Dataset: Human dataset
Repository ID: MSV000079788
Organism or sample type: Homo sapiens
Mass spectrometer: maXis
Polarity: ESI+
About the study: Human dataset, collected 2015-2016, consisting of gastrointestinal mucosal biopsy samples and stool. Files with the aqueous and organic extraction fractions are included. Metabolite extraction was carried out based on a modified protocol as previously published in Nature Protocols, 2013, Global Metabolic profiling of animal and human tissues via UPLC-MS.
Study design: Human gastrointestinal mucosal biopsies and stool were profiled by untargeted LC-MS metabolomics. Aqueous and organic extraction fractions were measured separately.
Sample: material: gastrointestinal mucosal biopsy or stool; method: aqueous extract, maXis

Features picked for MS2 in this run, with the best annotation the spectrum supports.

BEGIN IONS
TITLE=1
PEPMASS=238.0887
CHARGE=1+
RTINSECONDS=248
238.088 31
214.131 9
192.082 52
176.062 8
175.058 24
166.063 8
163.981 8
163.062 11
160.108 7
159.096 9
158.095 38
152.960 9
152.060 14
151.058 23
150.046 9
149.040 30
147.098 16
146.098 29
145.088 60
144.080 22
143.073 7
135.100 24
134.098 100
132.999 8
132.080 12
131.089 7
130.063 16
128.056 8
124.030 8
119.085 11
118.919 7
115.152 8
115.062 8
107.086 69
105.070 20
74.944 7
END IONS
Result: C12H16NO2S+; most likely C12H15NO2S as [M+H]+. No structure assigned. Likely class: Carboxylic acids and derivatives. Confidence 0.95.
Possible structures for C12H15NO2S [M+H]+ (probability): 2-(3,4-dimethylphenyl)-1,3-thiazolidine-4-carboxylic acid, Cc1ccc(C2NC(C(=O)O)CS2)cc1C, p=16% | 2-(3,5-dimethylphenyl)-1,3-thiazolidine-4-carboxylic acid, Cc1cc(C)cc(C2NC(C(=O)O)CS2)c1, p=16% | not listed, p=68%
Assigned peaks: 238.088: C12H16NO2S+ precursor | 175.058: C11H11S+ | 151.058: C9H11S+ | 146.098: C10H12N+ | 134.098: C9H12N+ | 132.080: C9H10N+ | 119.085: C9H11+ | 107.086: C8H11+ | 105.070: C8H9+

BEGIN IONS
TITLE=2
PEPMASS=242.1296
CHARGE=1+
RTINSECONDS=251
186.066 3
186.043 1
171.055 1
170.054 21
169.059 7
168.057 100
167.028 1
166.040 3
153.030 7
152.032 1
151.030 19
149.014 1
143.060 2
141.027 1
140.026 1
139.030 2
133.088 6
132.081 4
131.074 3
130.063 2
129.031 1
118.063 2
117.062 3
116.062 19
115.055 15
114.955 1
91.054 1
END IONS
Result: C13H20ClNO, seen as [M+H]+; assigned to threo-Dihydrobupropion, CC(NC(C)(C)C)C(O)c1cccc(Cl)c1. Likely class: Benzene and substituted derivatives. Confidence 0.91.
Possible structures for C13H20ClNO [M+H]+ (probability): threo-Dihydrobupropion, CC(NC(C)(C)C)C(O)c1cccc(Cl)c1, p=91% | not listed, p=9%
Assigned peaks: 168.057: C9H11ClN+ | 115.055: C9H7+

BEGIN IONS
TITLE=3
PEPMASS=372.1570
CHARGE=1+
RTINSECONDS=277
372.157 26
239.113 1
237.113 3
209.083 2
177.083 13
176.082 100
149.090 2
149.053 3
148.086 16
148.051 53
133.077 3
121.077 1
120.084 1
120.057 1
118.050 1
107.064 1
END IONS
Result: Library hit: Trazodone; C19H22ClN5O; [M+H]+; O=c1n(CCCN2CCN(c3cccc(Cl)c3)CC2)nc2ccccn12.
Assigned peaks: 372.157: C19H23ClN5O+ precursor | 237.113: C14H13N4+ | 209.083: C12H9N4+ | 176.082: C9H10N3O+ (*CCCn1nc2ccccn2c1=O) | 148.086: C8H10N3+ | 148.051: C7H6N3O+ (*Cn1nc2ccccn2c1=O)

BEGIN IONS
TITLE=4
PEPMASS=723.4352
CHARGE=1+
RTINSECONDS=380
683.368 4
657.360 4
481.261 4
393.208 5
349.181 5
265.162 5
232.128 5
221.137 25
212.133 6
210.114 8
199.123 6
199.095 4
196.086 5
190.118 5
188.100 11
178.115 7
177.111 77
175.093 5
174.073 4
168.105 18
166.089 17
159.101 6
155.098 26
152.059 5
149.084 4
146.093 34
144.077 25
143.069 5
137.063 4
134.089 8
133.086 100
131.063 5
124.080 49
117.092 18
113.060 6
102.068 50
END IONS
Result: [M+H]+ of C32H66O17: HO-PEG16-OH, OCCOCCOCCOCCOCCOCCOCCOCCOCCOCCOCCOCCOCCOCCOCCOCCO, or an isomer much like it. Confidence 0.90.
Possible structures for C32H66O17 [M+H]+ (probability): HO-PEG16-OH, OCCOCCOCCOCCOCCOCCOCCOCCOCCOCCOCCOCCOCCOCCOCCOCCO, p=44% | not listed, p=56%
Assigned peaks: 393.208: C25H29O4+ | 349.181: C23H25O3+ | 221.137: C10H21O5+ | 177.111: C8H17O4+ | 159.101: C8H15O3+ | 133.086: C6H13O3+ | 117.092: C6H13O2+ | 113.060: C6H9O2+

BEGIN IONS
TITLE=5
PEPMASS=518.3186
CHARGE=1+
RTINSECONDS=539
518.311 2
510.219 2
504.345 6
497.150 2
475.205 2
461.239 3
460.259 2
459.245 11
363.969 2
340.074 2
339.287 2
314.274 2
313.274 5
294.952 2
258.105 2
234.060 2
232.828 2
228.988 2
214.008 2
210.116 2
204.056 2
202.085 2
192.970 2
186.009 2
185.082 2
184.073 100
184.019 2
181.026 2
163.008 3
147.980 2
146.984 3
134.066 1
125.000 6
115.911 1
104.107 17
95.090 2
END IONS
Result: Ion formula C24H50NNaO7P+; adduct and structure open. Likely class: Glycerophospholipids. Confidence 1.00.
Assigned peaks: 313.274: C19H37O3+ | 104.107: C5H14NO+

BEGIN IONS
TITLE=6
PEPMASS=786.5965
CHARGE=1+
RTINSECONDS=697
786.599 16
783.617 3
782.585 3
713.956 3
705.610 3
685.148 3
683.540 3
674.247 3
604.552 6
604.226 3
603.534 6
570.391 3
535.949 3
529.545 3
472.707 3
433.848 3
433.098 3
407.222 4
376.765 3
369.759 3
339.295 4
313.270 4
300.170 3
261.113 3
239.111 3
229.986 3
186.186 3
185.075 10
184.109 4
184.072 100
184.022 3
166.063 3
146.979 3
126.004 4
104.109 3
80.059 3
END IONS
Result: Ion formula C44H85NO8P+; adduct and structure open. Likely class: Glycerophospholipids. Confidence 0.98.
Assigned peaks: 786.599: C44H85NO8P+ precursor | 603.534: C39H71O4+ | 184.072: C5H15NO4P+

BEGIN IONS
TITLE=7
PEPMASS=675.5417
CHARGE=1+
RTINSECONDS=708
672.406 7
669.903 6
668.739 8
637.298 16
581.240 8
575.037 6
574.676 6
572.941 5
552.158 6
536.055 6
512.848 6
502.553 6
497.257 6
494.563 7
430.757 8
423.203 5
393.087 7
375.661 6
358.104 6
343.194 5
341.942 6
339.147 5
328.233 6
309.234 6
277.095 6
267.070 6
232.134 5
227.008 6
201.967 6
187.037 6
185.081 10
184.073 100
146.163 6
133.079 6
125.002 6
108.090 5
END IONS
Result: SM 32:1;O2, C37H75N2O6P, [M+H]+; sphingomyelin by its class-specific fragments.
Assigned peaks: 277.095: C10H18N2O5P+ | 232.134: C14H18NO2+ | 184.073: C5H15NO4P+

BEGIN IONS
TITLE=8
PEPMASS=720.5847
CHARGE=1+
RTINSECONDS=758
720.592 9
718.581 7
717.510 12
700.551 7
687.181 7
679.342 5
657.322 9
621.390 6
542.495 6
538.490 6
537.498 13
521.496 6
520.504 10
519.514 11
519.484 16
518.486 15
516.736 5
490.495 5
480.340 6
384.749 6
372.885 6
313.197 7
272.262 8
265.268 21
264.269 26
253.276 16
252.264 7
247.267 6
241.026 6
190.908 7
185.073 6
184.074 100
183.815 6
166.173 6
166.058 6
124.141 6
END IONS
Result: Level 3: PC O-32:0 | C40H82NO7P | [M+H]+. Only the total of carbons and double bonds is known.
Assigned peaks: 720.592: C40H83NO7P+ precursor | 521.496: C34H65O3+ | 519.514: C35H67O2+ | 264.269: C18H34N+ | 184.074: C5H15NO4P+

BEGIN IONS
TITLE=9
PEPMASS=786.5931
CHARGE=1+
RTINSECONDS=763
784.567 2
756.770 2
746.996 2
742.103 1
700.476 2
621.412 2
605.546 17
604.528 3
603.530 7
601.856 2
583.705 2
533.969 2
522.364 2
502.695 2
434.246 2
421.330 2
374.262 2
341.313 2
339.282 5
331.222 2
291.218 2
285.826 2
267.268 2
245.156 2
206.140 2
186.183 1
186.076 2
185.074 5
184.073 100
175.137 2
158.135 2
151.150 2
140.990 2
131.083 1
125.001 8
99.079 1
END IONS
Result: Ion formula C44H85NO8P+; adduct and structure open. Confidence 0.98.
Assigned peaks: 184.073: C5H15NO4P+ | 125.001: C2H6O4P+

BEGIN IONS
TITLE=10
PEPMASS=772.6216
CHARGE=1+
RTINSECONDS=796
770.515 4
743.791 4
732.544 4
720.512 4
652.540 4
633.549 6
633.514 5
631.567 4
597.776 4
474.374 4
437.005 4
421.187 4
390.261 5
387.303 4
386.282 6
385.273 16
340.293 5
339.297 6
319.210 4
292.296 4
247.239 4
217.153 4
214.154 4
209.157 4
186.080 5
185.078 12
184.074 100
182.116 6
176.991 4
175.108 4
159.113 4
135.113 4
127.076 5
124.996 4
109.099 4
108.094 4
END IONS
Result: Level 3: PC O-36:2 | C44H86NO7P | [M+H]+. Sum composition; the individual chains are not resolved.
Assigned peaks: 386.282: C21H41NO3P+ | 184.074: C5H15NO4P+ | 127.076: C7H11O2+

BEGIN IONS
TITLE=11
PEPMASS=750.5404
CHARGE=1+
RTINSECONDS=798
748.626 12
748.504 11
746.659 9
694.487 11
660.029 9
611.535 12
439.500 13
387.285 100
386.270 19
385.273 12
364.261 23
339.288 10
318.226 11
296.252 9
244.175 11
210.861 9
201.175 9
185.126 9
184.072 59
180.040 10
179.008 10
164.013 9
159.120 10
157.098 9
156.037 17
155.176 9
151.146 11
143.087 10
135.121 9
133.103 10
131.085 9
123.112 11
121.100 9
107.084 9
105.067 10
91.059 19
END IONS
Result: Ion formula C43H77NO7P+; adduct and structure open. Likely class: Glycerophospholipids. Confidence 0.92.
Assigned peaks: 694.487: C39H69NO7P+ | 364.261: C18H39NO4P+ | 339.288: C21H39O3+ | 143.087: C11H11+ | 131.085: C10H11+ | 121.100: C9H13+

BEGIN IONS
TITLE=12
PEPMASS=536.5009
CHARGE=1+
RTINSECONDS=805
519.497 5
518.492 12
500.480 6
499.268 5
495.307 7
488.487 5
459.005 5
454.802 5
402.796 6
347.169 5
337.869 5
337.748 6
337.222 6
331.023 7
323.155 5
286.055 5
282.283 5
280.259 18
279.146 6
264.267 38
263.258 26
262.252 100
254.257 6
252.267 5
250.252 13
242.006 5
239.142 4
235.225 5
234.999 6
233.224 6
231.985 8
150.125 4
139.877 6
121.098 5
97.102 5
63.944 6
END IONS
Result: Lipid: Cer 34:2;O2 (C34H65NO3, [M+H]+).
Assigned peaks: 518.492: C34H64NO2+ | 500.480: C34H62NO+ | 488.487: C33H62NO+ | 262.252: C18H32N+ | 252.267: C17H34N+ | 250.252: C17H32N+ | 97.102: C7H13+

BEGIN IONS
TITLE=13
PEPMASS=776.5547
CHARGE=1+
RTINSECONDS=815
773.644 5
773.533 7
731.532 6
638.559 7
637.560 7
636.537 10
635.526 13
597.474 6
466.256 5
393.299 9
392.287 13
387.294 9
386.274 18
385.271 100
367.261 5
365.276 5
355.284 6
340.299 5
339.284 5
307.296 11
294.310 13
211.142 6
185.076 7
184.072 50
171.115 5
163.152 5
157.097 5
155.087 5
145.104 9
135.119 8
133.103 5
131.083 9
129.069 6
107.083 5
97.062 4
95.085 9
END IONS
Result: Ion formula C45H79NO7P+; adduct and structure open. Likely class: Glycerophospholipids. Confidence 0.99.
Assigned peaks: 637.560: C43H73O3+ | 393.299: C24H41O4+ | 385.271: C18H42O6P+ | 367.261: C18H40O5P+ | 355.284: C21H39O4+ | 340.299: C24H38N+ | 155.087: C12H11+ | 133.103: C10H13+ | 129.069: C10H9+ | 95.085: C7H11+

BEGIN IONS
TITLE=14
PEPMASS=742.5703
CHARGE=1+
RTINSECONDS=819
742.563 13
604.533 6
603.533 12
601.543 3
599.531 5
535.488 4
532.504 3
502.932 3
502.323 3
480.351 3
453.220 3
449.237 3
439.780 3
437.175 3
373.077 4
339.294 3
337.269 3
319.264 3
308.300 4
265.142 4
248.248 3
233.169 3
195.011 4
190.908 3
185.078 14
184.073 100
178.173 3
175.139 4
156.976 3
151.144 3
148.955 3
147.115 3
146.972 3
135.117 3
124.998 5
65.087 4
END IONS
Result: ether phosphatidylcholine; PC O-34:3; C42H80NO7P; [M+H]+.
Assigned peaks: 604.533: C38H70NO4+ | 535.488: C31H68O4P+ | 184.073: C5H15NO4P+

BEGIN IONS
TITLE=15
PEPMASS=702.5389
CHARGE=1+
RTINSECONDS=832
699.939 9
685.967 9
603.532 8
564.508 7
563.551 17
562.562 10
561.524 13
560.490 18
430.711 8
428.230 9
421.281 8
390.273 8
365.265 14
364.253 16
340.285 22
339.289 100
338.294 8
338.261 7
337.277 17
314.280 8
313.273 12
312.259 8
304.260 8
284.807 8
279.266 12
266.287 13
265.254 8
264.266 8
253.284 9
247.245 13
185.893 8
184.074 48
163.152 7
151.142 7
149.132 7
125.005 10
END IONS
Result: Ion formula C39H77NO7P+; adduct and structure open. Likely class: Glycerophospholipids. Confidence 0.97.
Assigned peaks: 603.532: C39H71O4+ | 564.508: C32H71NO4P+ | 561.524: C37H69O3+ | 340.285: C20H38NO3+ | 339.289: C21H39O3+ | 313.273: C19H37O3+ | 266.287: C18H36N+ | 265.254: C18H33O+ | 184.074: C5H15NO4P+ | 149.132: C11H17+

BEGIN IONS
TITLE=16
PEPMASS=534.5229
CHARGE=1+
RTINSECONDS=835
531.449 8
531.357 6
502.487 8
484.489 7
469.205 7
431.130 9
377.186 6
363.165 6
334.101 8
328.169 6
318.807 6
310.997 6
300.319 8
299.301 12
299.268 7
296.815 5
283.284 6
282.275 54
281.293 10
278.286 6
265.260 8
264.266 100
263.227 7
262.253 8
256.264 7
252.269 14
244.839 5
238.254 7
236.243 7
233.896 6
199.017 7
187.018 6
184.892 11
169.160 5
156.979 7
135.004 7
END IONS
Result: Head-group and chain ions give ceramide: Cer 18:1;O2/17:0, C35H69NO3, [M+H-H2O]+. Double-bond positions are not determined.
Assigned peaks: 484.489: C34H62N+ | 278.286: C19H36N+ | 262.253: C18H32N+ | 256.264: C16H34NO+ | 252.269: C17H34N+ | 238.254: C16H32N+ | 169.160: C11H21O+

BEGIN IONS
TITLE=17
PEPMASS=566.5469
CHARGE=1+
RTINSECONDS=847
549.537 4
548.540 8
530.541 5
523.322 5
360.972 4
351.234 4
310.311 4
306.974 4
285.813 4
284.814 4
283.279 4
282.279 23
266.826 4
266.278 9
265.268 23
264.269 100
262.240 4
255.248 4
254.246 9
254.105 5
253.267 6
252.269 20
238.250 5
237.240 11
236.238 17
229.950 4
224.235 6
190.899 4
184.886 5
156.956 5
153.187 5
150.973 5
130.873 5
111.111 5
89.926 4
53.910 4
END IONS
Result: Fragments are those of a ceramide. Mass fits Cer 18:1;O2/18:0, C36H71NO3, as [M+H]+. Double-bond positions are not determined.
Assigned peaks: 548.540: C36H70NO2+ | 310.311: C20H40NO+ | 282.279: C18H36NO+ | 264.269: C18H34N+ | 252.269: C17H34N+ | 236.238: C16H30N+
